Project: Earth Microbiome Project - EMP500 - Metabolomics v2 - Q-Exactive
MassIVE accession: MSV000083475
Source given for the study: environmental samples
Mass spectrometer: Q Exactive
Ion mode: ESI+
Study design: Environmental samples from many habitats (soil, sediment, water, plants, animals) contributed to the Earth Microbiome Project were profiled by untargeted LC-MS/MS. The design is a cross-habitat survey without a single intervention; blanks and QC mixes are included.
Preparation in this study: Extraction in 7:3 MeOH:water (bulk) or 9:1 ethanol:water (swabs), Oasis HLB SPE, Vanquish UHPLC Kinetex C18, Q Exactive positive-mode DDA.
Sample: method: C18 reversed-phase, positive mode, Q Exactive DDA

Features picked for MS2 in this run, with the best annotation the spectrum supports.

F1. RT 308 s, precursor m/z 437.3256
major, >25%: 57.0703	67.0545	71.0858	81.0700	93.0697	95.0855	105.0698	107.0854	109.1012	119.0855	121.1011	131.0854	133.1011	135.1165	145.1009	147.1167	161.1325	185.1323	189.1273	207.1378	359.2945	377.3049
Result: Precursor ion composition C26H45O5+; no structure assigned.
Assigned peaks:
m/z 57.0703 C4H9+
m/z 67.0545 C5H7+
m/z 71.0858 C5H11+
m/z 81.0700 C6H9+
m/z 93.0697 C7H9+
m/z 95.0855 C7H11+
m/z 105.0698 C8H9+
m/z 107.0854 C8H11+
m/z 109.1012 C8H13+
m/z 119.0855 C9H11+
m/z 185.1323 C14H17+
m/z 189.1273 C13H17O+
m/z 207.1378 C13H19O2+
m/z 359.2945 C24H39O2+
m/z 377.3049 C24H41O3+

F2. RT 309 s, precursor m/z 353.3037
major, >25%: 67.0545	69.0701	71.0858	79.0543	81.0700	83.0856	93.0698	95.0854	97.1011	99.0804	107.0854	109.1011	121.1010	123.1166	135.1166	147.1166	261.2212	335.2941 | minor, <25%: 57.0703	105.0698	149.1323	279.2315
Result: Level 3: related to FA 18:2;O, with +C4H8 (+56.0626 Da). 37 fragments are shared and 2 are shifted. So [M+H]+ of C22H40O3. Reads as C4H8 more (longer chain). The formula is firmer than the structure.
Assigned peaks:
m/z 57.0703 C4H9+
m/z 67.0545 C5H7+
m/z 69.0701 C5H9+
m/z 71.0858 C5H11+
m/z 79.0543 C6H7+
m/z 81.0700 C6H9+
m/z 83.0856 C6H11+
m/z 93.0698 C7H9+
m/z 95.0854 C7H11+
m/z 97.1011 C7H13+
m/z 99.0804 C6H11O+
m/z 105.0698 C8H9+
m/z 107.0854 C8H11+
m/z 109.1011 C8H13+
m/z 149.1323 C11H17+
m/z 279.2315 C18H31O2+
m/z 335.2941 C22H39O2+

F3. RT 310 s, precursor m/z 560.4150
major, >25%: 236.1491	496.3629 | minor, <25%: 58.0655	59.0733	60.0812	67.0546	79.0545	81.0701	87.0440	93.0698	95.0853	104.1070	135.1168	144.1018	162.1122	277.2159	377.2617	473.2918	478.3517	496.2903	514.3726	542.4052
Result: Formula only (level 4): C30H57NO8, [M+H]+.
Assigned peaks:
m/z 58.0655 C3H8N+
m/z 144.1018 C7H14NO2+
m/z 236.1491 C10H22NO5+
m/z 478.3517 C28H48NO5+
m/z 496.3629 C28H50NO6+
m/z 514.3726 C28H52NO7+
m/z 542.4052 C30H56NO7+

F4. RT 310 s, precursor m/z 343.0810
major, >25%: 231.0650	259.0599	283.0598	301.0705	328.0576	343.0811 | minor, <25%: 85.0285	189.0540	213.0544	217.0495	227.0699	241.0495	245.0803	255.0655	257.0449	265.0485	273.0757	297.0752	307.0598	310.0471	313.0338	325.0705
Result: C18H15O7+; most likely C18H14O7 as [M+H]+. No structure assigned.
Assigned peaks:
m/z 85.0285 C4H5O2+
m/z 213.0544 C13H9O3+
m/z 231.0650 C13H11O4+
m/z 241.0495 C14H9O4+
m/z 255.0655 C15H11O4+
m/z 259.0599 C14H11O5+
m/z 273.0757 C15H13O5+
m/z 283.0598 C16H11O5+
m/z 297.0752 C17H13O5+
m/z 301.0705 C16H13O6+
m/z 313.0338 C16H9O7+
m/z 325.0705 C18H13O6+
m/z 328.0576 C17H12O7+•
m/z 343.0811 C18H15O7+ (precursor)
Possible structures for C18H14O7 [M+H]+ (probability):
CC(=O)C1=C(O)C=C2Oc3c4c(c(C)c(O)c3C2(C)C1=O)OCC4=O, p=0.08
CC(=O)c1c(Cc2cc(O)cc(=O)o2)cc2cc(O)cc(O)c2c1O, p=0.06
O=C1CC(O)Cc2c1c(O)c1c(O)c3c(cc1c2O)OC1OC=CC31, p=0.03
not listed, p=0.83

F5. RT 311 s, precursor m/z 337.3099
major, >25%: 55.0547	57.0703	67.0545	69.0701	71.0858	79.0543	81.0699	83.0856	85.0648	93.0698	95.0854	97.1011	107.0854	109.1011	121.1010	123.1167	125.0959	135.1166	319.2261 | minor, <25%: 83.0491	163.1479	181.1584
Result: Ion formula C22H41O2+; adduct and structure open.
Assigned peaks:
m/z 55.0547 C4H7+
m/z 57.0703 C4H9+
m/z 67.0545 C5H7+
m/z 69.0701 C5H9+
m/z 71.0858 C5H11+
m/z 79.0543 C6H7+
m/z 81.0699 C6H9+
m/z 83.0491 C5H7O+
m/z 83.0856 C6H11+
m/z 85.0648 C5H9O+
m/z 93.0698 C7H9+
m/z 95.0854 C7H11+
m/z 97.1011 C7H13+
m/z 107.0854 C8H11+
m/z 109.1011 C8H13+
m/z 125.0959 C8H13O+
m/z 163.1479 C12H19+
m/z 181.1584 C12H21O+

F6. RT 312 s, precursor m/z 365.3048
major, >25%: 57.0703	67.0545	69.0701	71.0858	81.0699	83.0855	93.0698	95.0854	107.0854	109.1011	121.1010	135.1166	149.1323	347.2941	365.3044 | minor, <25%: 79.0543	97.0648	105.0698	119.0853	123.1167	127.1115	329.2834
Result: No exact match. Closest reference: FA 18:2;O ([M+H]+ 297.2424), shifted by +68.0626 (+C5H8). (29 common, 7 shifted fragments) So [M+H]+ of C23H40O3. The scaffold is a hypothesis.
Assigned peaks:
m/z 57.0703 C4H9+
m/z 67.0545 C5H7+
m/z 69.0701 C5H9+
m/z 71.0858 C5H11+
m/z 79.0543 C6H7+
m/z 81.0699 C6H9+
m/z 83.0855 C6H11+
m/z 93.0698 C7H9+
m/z 95.0854 C7H11+
m/z 97.0648 C6H9O+
m/z 105.0698 C8H9+
m/z 107.0854 C8H11+
m/z 109.1011 C8H13+
m/z 119.0853 C9H11+
m/z 149.1323 C11H17+
m/z 329.2834 C23H37O+
m/z 347.2941 C23H39O2+
m/z 365.3044 C23H41O3+ (precursor)

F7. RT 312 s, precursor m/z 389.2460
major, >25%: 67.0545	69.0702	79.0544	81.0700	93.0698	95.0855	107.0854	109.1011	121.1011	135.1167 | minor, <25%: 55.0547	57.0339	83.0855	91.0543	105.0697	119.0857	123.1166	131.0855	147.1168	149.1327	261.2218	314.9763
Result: Formula C22H38O3 ([M+K]+), rings plus double bonds: 4. No structure assigned.
Assigned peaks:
m/z 55.0547 C4H7+
m/z 57.0339 C3H5O+
m/z 67.0545 C5H7+
m/z 69.0702 C5H9+
m/z 79.0544 C6H7+
m/z 81.0700 C6H9+
m/z 83.0855 C6H11+
m/z 91.0543 C7H7+
m/z 93.0698 C7H9+
m/z 95.0855 C7H11+
m/z 105.0697 C8H9+
m/z 107.0854 C8H11+
m/z 109.1011 C8H13+
m/z 119.0857 C9H11+
m/z 149.1327 C11H17+
m/z 261.2218 C18H29O+

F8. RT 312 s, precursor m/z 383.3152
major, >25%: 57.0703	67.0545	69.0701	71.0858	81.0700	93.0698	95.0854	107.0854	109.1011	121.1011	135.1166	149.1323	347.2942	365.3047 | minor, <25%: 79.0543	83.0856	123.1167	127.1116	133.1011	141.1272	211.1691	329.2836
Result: C23H43O4+; most likely C23H42O4 as [M+H]+. No structure assigned.
Assigned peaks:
m/z 57.0703 C4H9+
m/z 67.0545 C5H7+
m/z 69.0701 C5H9+
m/z 71.0858 C5H11+
m/z 79.0543 C6H7+
m/z 81.0700 C6H9+
m/z 83.0856 C6H11+
m/z 93.0698 C7H9+
m/z 95.0854 C7H11+
m/z 107.0854 C8H11+
m/z 109.1011 C8H13+
m/z 127.1116 C8H15O+
m/z 141.1272 C9H17O+
m/z 149.1323 C11H17+
m/z 211.1691 C13H23O2+
m/z 329.2836 C23H37O+
m/z 347.2942 C23H39O2+
m/z 365.3047 C23H41O3+

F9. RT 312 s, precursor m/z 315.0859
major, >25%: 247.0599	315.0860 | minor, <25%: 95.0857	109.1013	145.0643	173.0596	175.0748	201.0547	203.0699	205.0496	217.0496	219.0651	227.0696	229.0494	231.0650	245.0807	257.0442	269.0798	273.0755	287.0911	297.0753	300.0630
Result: Ion formula C17H15O6+; adduct and structure open.
Assigned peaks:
m/z 201.0547 C12H9O3+
m/z 217.0496 C12H9O4+
m/z 229.0494 C13H9O4+
m/z 231.0650 C13H11O4+
m/z 245.0807 C14H13O4+
m/z 247.0599 C13H11O5+
m/z 257.0442 C14H9O5+
m/z 273.0755 C15H13O5+
m/z 297.0753 C17H13O5+
m/z 315.0860 C17H15O6+ (precursor)

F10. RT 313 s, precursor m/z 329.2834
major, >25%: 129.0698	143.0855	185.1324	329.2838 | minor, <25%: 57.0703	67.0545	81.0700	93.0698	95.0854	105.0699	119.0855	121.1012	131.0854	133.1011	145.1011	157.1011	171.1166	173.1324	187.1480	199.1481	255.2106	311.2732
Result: Ion formula C23H37O+; adduct and structure open. Co-elutes with F6, which gives this ion as a fragment: possibly formed in the source.
Assigned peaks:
m/z 57.0703 C4H9+
m/z 67.0545 C5H7+
m/z 81.0700 C6H9+
m/z 93.0698 C7H9+
m/z 95.0854 C7H11+
m/z 105.0699 C8H9+
m/z 119.0855 C9H11+
m/z 129.0698 C10H9+
m/z 143.0855 C11H11+
m/z 157.1011 C12H13+
m/z 171.1166 C13H15+
m/z 173.1324 C13H17+
m/z 185.1324 C14H17+
m/z 187.1480 C14H19+
m/z 199.1481 C15H19+
m/z 255.2106 C19H27+
m/z 311.2732 C23H35+
m/z 329.2838 C23H37O+ (precursor)

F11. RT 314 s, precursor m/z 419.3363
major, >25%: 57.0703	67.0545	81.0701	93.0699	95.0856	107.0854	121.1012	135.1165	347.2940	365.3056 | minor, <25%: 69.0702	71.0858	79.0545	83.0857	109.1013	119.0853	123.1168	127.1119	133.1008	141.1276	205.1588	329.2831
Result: C23H47O6+; most likely C23H46O6 as [M+H]+. No structure assigned. Likely class: Fatty Acyls.
Assigned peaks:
m/z 57.0703 C4H9+
m/z 67.0545 C5H7+
m/z 69.0702 C5H9+
m/z 71.0858 C5H11+
m/z 79.0545 C6H7+
m/z 81.0701 C6H9+
m/z 83.0857 C6H11+
m/z 93.0699 C7H9+
m/z 95.0856 C7H11+
m/z 107.0854 C8H11+
m/z 109.1013 C8H13+
m/z 119.0853 C9H11+
m/z 127.1119 C8H15O+
m/z 141.1276 C9H17O+
m/z 205.1588 C14H21O+
m/z 329.2831 C23H37O+
m/z 347.2940 C23H39O2+
m/z 365.3056 C23H41O3+
Possible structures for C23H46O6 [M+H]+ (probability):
9,10,12,13-tetrahydroxytricosanoic acid, CCCCCCCCCCC(O)C(O)CC(O)C(O)CCCCCCCC(=O)O, p=0.11
CCCCCCCC(O)C(O)CCC(O)C(O)CCCCCCCCCC(=O)O (in silico), p=0.07
not listed, p=0.82

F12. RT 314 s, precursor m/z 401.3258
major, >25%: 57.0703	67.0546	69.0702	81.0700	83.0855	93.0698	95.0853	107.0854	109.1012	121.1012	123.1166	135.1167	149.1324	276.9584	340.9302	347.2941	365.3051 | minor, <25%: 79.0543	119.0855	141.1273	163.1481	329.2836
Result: Level 3: related to the [M+H]+ ion of 13,14-dihydro Prostaglandin F1-alpha, CCCCCC(O)CCC1C(O)CC(O)C1CCCCCCC(=O)O, with +C3H6 (+42.0470 Da). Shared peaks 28, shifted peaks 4. Likely C23H44O5, observed as [M+H]+. Treat the relationship as a lead only.
Assigned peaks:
m/z 67.0546 C5H7+
m/z 69.0702 C5H9+
m/z 79.0543 C6H7+
m/z 81.0700 C6H9+
m/z 83.0855 C6H11+
m/z 93.0698 C7H9+
m/z 95.0853 C7H11+
m/z 107.0854 C8H11+
m/z 109.1012 C8H13+
m/z 119.0855 C9H11+
m/z 141.1273 C9H17O+
m/z 149.1324 C11H17+
m/z 163.1481 C12H19+
m/z 329.2836 C23H37O+
m/z 347.2941 C23H39O2+
m/z 365.3051 C23H41O3+

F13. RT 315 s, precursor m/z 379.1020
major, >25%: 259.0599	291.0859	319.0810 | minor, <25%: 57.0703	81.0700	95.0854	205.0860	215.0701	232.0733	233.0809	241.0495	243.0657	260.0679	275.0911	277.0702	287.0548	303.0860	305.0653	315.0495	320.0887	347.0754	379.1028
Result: C18H19O9+; most likely C18H18O9 as [M+H]+. No structure assigned.
Assigned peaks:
m/z 57.0703 C4H9+
m/z 81.0700 C6H9+
m/z 95.0854 C7H11+
m/z 205.0860 C12H13O3+
m/z 215.0701 C13H11O3+
m/z 233.0809 C13H13O4+
m/z 241.0495 C14H9O4+
m/z 243.0657 C14H11O4+
m/z 259.0599 C14H11O5+
m/z 260.0679 C14H12O5+•
m/z 275.0911 C15H15O5+
m/z 277.0702 C14H13O6+
m/z 287.0548 C15H11O6+
m/z 291.0859 C15H15O6+
m/z 303.0860 C16H15O6+
m/z 305.0653 C15H13O7+
m/z 315.0495 C16H11O7+
m/z 319.0810 C16H15O7+
m/z 347.0754 C17H15O8+
m/z 379.1028 C18H19O9+ (precursor)

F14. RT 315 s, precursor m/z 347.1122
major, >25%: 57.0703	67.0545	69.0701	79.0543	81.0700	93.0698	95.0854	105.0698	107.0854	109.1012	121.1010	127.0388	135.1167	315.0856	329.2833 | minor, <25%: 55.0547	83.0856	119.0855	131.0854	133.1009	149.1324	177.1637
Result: C18H19O7+ fits the precursor and fragments; [M+H]+ of C18H18O7. Structure not assigned.
Assigned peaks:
m/z 55.0547 C4H7+
m/z 57.0703 C4H9+
m/z 67.0545 C5H7+
m/z 69.0701 C5H9+
m/z 79.0543 C6H7+
m/z 81.0700 C6H9+
m/z 83.0856 C6H11+
m/z 93.0698 C7H9+
m/z 95.0854 C7H11+
m/z 105.0698 C8H9+
m/z 107.0854 C8H11+
m/z 109.1012 C8H13+
m/z 119.0855 C9H11+
m/z 127.0388 C6H7O3+
m/z 315.0856 C17H15O6+

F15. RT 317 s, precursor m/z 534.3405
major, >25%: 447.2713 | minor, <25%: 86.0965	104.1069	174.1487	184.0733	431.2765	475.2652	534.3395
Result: No annotation.

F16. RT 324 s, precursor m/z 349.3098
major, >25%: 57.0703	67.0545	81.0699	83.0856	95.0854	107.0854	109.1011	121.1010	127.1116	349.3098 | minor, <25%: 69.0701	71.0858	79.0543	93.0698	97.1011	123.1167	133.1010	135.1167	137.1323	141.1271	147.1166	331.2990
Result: Ion formula C23H41O2+; adduct and structure open.
Assigned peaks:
m/z 57.0703 C4H9+
m/z 67.0545 C5H7+
m/z 69.0701 C5H9+
m/z 71.0858 C5H11+
m/z 79.0543 C6H7+
m/z 81.0699 C6H9+
m/z 83.0856 C6H11+
m/z 93.0698 C7H9+
m/z 95.0854 C7H11+
m/z 97.1011 C7H13+
m/z 107.0854 C8H11+
m/z 109.1011 C8H13+
m/z 127.1116 C8H15O+
m/z 137.1323 C10H17+
m/z 141.1271 C9H17O+
m/z 331.2990 C23H39O+
m/z 349.3098 C23H41O2+ (precursor)

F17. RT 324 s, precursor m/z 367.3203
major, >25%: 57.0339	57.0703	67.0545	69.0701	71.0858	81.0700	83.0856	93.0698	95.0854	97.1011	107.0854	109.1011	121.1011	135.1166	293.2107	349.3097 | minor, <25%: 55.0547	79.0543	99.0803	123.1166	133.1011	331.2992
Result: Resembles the [M+H]+ spectrum of FA 22:1 (m/z 339.3258); the precursor differs by +CO. (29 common, 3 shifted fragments) Likely C23H42O3, observed as [M+H]+. Treat the relationship as a lead only.
Assigned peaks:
m/z 55.0547 C4H7+
m/z 57.0339 C3H5O+
m/z 57.0703 C4H9+
m/z 67.0545 C5H7+
m/z 69.0701 C5H9+
m/z 71.0858 C5H11+
m/z 79.0543 C6H7+
m/z 81.0700 C6H9+
m/z 83.0856 C6H11+
m/z 93.0698 C7H9+
m/z 95.0854 C7H11+
m/z 97.1011 C7H13+
m/z 99.0803 C6H11O+
m/z 107.0854 C8H11+
m/z 109.1011 C8H13+
m/z 331.2992 C23H39O+
m/z 349.3097 C23H41O2+

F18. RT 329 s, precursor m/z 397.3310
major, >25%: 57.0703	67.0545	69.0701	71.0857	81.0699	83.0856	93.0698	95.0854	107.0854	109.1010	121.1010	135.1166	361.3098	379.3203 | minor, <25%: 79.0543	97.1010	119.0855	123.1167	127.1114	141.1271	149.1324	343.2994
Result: Level 3: related to FA 22:1, with +C2H2O2 (+58.0055 Da). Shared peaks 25, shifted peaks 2. Ion C24H45O4+, neutral C24H44O4. The formula is firmer than the structure.
Assigned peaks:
m/z 57.0703 C4H9+
m/z 67.0545 C5H7+
m/z 69.0701 C5H9+
m/z 71.0857 C5H11+
m/z 81.0699 C6H9+
m/z 83.0856 C6H11+
m/z 93.0698 C7H9+
m/z 95.0854 C7H11+
m/z 97.1010 C7H13+
m/z 107.0854 C8H11+
m/z 109.1010 C8H13+
m/z 127.1114 C8H15O+
m/z 141.1271 C9H17O+
m/z 149.1324 C11H17+
m/z 361.3098 C24H41O2+
m/z 379.3203 C24H43O3+

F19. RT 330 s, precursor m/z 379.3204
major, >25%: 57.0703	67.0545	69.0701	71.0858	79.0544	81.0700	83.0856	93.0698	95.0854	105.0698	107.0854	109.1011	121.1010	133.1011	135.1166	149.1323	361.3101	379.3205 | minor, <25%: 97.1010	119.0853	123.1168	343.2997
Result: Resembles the [M+H]+ spectrum of FA 18:3;O (m/z 295.2268); the precursor differs by +C6H12. (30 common, 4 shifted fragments) Formula C24H42O3, [M+H]+. Most simply C6H12 more (longer chain), position undetermined. The link is tentative. Possibly an in-source product of F18.
Assigned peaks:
m/z 57.0703 C4H9+
m/z 67.0545 C5H7+
m/z 69.0701 C5H9+
m/z 71.0858 C5H11+
m/z 79.0544 C6H7+
m/z 81.0700 C6H9+
m/z 83.0856 C6H11+
m/z 93.0698 C7H9+
m/z 95.0854 C7H11+
m/z 97.1010 C7H13+
m/z 105.0698 C8H9+
m/z 107.0854 C8H11+
m/z 109.1011 C8H13+
m/z 119.0853 C9H11+
m/z 149.1323 C11H17+
m/z 361.3101 C24H41O2+
m/z 379.3205 C24H43O3+ (precursor)

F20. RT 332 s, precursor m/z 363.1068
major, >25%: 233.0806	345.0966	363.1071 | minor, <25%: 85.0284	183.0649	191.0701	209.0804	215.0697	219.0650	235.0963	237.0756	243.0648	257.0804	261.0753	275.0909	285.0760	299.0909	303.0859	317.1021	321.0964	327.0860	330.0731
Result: C18H19O8+; most likely C18H18O8 as [M+H]+. No structure assigned. Likely class: Benzene and substituted derivatives.
Assigned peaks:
m/z 219.0650 C12H11O4+
m/z 233.0806 C13H13O4+
m/z 237.0756 C12H13O5+
m/z 261.0753 C14H13O5+
m/z 275.0909 C15H15O5+
m/z 285.0760 C16H13O5+
m/z 303.0859 C16H15O6+
m/z 321.0964 C16H17O7+
m/z 327.0860 C18H15O6+
m/z 345.0966 C18H17O7+
m/z 363.1071 C18H19O8+ (precursor)
Possible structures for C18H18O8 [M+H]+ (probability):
CC(=O)C1=C(O)C(C)(c2c(O)c(C)c(O)c(C(C)=O)c2O)C(=O)C=C1O, p=0.13
CC(=O)c1c(O)c(C)c(O)c2c1OC1(O)CC(=O)C(C(C)=O)C(=O)C21C (in silico), p=0.12
not listed, p=0.75

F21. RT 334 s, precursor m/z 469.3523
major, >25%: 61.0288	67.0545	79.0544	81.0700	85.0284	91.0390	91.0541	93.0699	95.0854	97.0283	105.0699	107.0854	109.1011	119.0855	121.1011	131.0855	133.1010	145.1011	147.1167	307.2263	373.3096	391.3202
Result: Tentative composition C27H49O6+.
Assigned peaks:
m/z 61.0288 C2H5O2+
m/z 67.0545 C5H7+
m/z 79.0544 C6H7+
m/z 81.0700 C6H9+
m/z 85.0284 C4H5O2+
m/z 91.0390 C3H7O3+
m/z 91.0541 C7H7+
m/z 93.0699 C7H9+
m/z 95.0854 C7H11+
m/z 97.0283 C5H5O2+
m/z 105.0699 C8H9+
m/z 107.0854 C8H11+
m/z 109.1011 C8H13+
m/z 119.0855 C9H11+
m/z 307.2263 C19H31O3+
m/z 373.3096 C25H41O2+
m/z 391.3202 C25H43O3+

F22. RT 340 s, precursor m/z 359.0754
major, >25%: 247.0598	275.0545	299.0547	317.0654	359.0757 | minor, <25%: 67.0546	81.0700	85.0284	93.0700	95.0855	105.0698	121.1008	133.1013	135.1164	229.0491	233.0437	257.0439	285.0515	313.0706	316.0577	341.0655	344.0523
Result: C18H15O8+; most likely C18H14O8 as [M+H]+. No structure assigned.
Assigned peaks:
m/z 67.0546 C5H7+
m/z 81.0700 C6H9+
m/z 85.0284 C4H5O2+
m/z 93.0700 C7H9+
m/z 105.0698 C8H9+
m/z 229.0491 C13H9O4+
m/z 233.0437 C12H9O5+
m/z 247.0598 C13H11O5+
m/z 257.0439 C14H9O5+
m/z 275.0545 C14H11O6+
m/z 299.0547 C16H11O6+
m/z 313.0706 C17H13O6+
m/z 317.0654 C16H13O7+
m/z 341.0655 C18H13O7+
m/z 344.0523 C17H12O8+•
m/z 359.0757 C18H15O8+ (precursor)

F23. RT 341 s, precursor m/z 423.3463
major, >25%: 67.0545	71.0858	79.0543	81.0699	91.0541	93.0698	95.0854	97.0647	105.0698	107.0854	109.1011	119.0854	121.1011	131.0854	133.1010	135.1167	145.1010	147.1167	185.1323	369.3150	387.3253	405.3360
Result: Ion formula C26H47O4+; adduct and structure open.
Assigned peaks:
m/z 67.0545 C5H7+
m/z 71.0858 C5H11+
m/z 79.0543 C6H7+
m/z 81.0699 C6H9+
m/z 91.0541 C7H7+
m/z 93.0698 C7H9+
m/z 95.0854 C7H11+
m/z 97.0647 C6H9O+
m/z 105.0698 C8H9+
m/z 107.0854 C8H11+
m/z 109.1011 C8H13+
m/z 119.0854 C9H11+
m/z 185.1323 C14H17+
m/z 369.3150 C26H41O+
m/z 387.3253 C26H43O2+
m/z 405.3360 C26H45O3+

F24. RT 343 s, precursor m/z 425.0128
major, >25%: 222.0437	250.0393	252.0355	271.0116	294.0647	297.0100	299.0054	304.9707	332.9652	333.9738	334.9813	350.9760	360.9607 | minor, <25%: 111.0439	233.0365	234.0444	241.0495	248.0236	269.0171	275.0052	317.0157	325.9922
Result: Unassigned.

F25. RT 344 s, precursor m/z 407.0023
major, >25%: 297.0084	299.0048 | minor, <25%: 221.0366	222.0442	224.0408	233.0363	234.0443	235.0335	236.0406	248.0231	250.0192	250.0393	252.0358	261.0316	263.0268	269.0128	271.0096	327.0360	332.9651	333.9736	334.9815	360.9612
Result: No annotation.
